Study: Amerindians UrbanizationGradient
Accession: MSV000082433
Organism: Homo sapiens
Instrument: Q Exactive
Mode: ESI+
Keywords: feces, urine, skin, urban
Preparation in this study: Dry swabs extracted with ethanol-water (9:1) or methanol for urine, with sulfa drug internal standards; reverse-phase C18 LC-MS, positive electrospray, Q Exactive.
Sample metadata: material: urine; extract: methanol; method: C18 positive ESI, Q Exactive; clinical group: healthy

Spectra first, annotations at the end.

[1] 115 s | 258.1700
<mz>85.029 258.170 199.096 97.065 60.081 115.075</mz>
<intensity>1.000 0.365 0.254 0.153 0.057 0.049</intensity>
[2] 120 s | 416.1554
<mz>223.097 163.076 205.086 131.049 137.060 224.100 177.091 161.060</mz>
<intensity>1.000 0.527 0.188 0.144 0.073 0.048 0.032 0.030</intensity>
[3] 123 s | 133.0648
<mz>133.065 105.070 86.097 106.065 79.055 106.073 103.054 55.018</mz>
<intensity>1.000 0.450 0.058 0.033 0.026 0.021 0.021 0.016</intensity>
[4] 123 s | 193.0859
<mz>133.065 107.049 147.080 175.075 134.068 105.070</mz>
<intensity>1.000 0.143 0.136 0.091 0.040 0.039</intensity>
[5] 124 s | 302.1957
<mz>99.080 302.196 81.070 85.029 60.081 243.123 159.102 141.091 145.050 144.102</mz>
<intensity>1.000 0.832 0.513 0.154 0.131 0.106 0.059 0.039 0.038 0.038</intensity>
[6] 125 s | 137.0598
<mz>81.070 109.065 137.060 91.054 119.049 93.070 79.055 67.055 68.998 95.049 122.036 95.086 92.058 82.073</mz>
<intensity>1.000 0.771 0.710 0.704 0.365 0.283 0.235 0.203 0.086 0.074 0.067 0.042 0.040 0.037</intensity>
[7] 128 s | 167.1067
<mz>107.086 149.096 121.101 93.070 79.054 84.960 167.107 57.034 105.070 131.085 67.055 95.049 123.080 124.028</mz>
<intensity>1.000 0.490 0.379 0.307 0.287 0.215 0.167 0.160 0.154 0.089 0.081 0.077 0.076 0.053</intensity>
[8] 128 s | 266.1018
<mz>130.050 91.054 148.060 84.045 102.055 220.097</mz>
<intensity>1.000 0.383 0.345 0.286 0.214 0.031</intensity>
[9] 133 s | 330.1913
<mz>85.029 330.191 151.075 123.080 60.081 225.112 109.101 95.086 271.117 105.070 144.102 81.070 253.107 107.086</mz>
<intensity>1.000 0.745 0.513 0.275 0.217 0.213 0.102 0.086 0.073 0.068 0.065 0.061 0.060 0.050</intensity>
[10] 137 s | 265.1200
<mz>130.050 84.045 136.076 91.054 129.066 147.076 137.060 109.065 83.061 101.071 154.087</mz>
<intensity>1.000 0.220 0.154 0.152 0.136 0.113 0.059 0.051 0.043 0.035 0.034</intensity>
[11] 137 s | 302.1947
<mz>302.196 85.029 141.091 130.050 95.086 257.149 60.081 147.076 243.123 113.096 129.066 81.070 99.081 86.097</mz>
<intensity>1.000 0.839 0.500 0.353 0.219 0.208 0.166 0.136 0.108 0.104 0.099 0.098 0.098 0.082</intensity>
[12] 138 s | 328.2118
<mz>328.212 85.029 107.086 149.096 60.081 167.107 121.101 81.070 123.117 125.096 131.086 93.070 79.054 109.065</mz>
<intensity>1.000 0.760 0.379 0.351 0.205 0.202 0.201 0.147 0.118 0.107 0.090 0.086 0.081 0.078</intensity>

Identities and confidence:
1 (258.1700): Fragments are those of a acylcarnitine. Mass fits CAR 6:1, C13H23NO4, as [M+H]+. The chain is known only by its carbons and double bonds.
Annotated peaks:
  60.081: C3H10N+
  85.029: C4H5O2+
  97.065: C6H9O+
  115.075: C6H11O2+
  199.096: C10H15O4+ (loss of C3H9N)
  258.170: precursor
2 (416.1554): Ion C18H26NO10+, likely [M+NH4]+ of C18H22O10; structure open.
Annotated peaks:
  131.049: C9H7O+
  137.060: C8H9O2+
  163.076: C10H11O2+
  205.086: C12H13O3+
  223.097: C12H15O4+
Chance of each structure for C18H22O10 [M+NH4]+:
  COc1cc(CC2CCC(=O)O2)ccc1OC1OC(C(=O)O)C(O)C(O)C1O: 0.25
  COc1ccc(CC2CCC(=O)O2)cc1OC1OC(C(=O)O)C(O)C(O)C1O: 0.07
  other: 0.68
3 (133.0648): The ion is best explained as C9H9O+. Co-elutes with 4, which gives this ion as a fragment: possibly formed in the source.
Annotated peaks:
  79.055: C6H7+ (loss of C3H2O)
  103.054: C8H7+ (loss of CH2O)
  105.070: C8H9+ (loss of CO)
  133.065: precursor
4 (193.0859): The ion is C11H13O3+.
Annotated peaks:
  107.049: C7H7O+ (loss of C4H6O2)
  133.065: C9H9O+ (loss of C2H4O2)
  147.080: C10H11O+ (loss of CH2O2)
  175.075: C11H11O2+ (loss of H2O)
5 (302.1957): Ion C15H28NO5+, likely [M+H]+ of C15H27NO5; structure open.
Annotated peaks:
  60.081: C3H10N+
  81.070: C6H9+
  85.029: C4H5O2+
  99.080: C6H11O+
  159.102: C8H15O3+
  243.123: C12H19O5+ (loss of C3H9N)
  302.196: precursor
Chance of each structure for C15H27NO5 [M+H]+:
  CC1CCCC(CC(=O)OC(CC(=O)[O-])C[N+](C)(C)C)O1 (in silico): 0.12
  CCC1CCC(CC(=O)OC(CC(=O)[O-])C[N+](C)(C)C)O1 (in silico): 0.03
  other: 0.85
6 (137.0598): The ion is C8H9O2+.
Annotated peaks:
  67.055: C5H7+ (loss of C3H2O2)
  68.998: C3HO2+ (loss of C5H8)
  79.055: C6H7+ (loss of C2H2O2)
  81.070: C6H9+ (loss of C2O2)
  91.054: C7H7+ (loss of CH2O2)
  93.070: C7H9+ (loss of CO2)
  95.049: C6H7O+ (loss of C2H2O)
  109.065: C7H9O+ (loss of CO)
  119.049: C8H7O+ (loss of H2O)
  137.060: precursor
7 (167.1067): The ion is C10H15O2+.
Annotated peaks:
  57.034: C3H5O+
  67.055: C5H7+
  79.054: C6H7+ (loss of C4H8O2)
  93.070: C7H9+ (loss of C3H6O2)
  95.049: C6H7O+ (loss of C4H8O)
  105.070: C8H9+ (loss of C2H6O2)
  107.086: C8H11+ (loss of C2H4O2)
  121.101: C9H13+ (loss of CH2O2)
  123.080: C8H11O+ (loss of C2H4O)
  131.085: C10H11+ (loss of 2 H2O)
  149.096: C10H13O+ (loss of H2O)
  167.107: precursor
8 (266.1018): [M+H]+, C13H15NO5, O=C(O)CCC(NC(=O)Cc1ccccc1)C(=O)O, N-Phenylacetylglutamic acid [level 2].
Annotated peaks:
  84.045: C4H6NO+
  91.054: C7H7+ benzyl/tropylium
  102.055: C4H8NO2+
  130.050: C5H8NO3+
  148.060: C5H10NO4+ (*NC(CCC(=O)O)C(=O)O)
  220.097: C12H14NO3+ (loss of CH2O2)
9 (330.1913): CAR 9:2;O2, C16H27NO6, [M+H]+; acylcarnitine by its class-specific fragments.
Annotated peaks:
  60.081: C3H10N+
  81.070: C6H9+
  85.029: C4H5O2+
  95.086: C7H11+
  105.070: C8H9+
  107.086: C8H11+
  109.101: C8H13+
  123.080: C8H11O+
  144.102: C7H14NO2+
  151.075: C9H11O2+
  225.112: C12H17O4+
  253.107: C13H17O5+ (loss of C3H11NO)
  271.117: C13H19O6+ (loss of C3H9N)
  330.191: precursor
10 (265.1200): Putatively Phenylacetylglutamine (C13H16N2O4, [M+H]+): OC(=O)C(CCC(N)=O)NC(=O)Cc1ccccc1.
Annotated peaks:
  83.061: C4H7N2+
  84.045: C4H6NO+
  91.054: C7H7+ benzyl/tropylium
  101.071: C4H9N2O+
  129.066: C5H9N2O2+
  130.050: C5H8NO3+ (*C(CCC(N)=O)C(=O)O)
  136.076: C8H10NO+ (*NC(=O)Cc1ccccc1)
  147.076: C5H11N2O3+ (*NC(CCC(N)=O)C(=O)O)
11 (302.1947): acylcarnitine; CAR 8:1;O; C15H27NO5; [M+H]+.
Annotated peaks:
  60.081: C3H10N+
  81.070: C6H9+
  85.029: C4H5O2+
  86.097: C5H12N+
  95.086: C7H11+
  99.081: C6H11O+
  113.096: C7H13O+
  130.050: C5H8NO3+
  141.091: C8H13O2+
  243.123: C12H19O5+ (loss of C3H9N)
  302.196: precursor
12 (328.2118): [M+H]+ of CAR 10:2;O, C17H29NO5 (rule-based lipid annotation).
Annotated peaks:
  60.081: C3H10N+
  79.054: C6H7+
  81.070: C6H9+
  85.029: C4H5O2+
  93.070: C7H9+
  107.086: C8H11+
  109.065: C7H9O+
  121.101: C9H13+
  123.117: C9H15+
  125.096: C8H13O+
  131.086: C10H11+
  149.096: C10H13O+
  167.107: C10H15O2+
  328.212: precursor
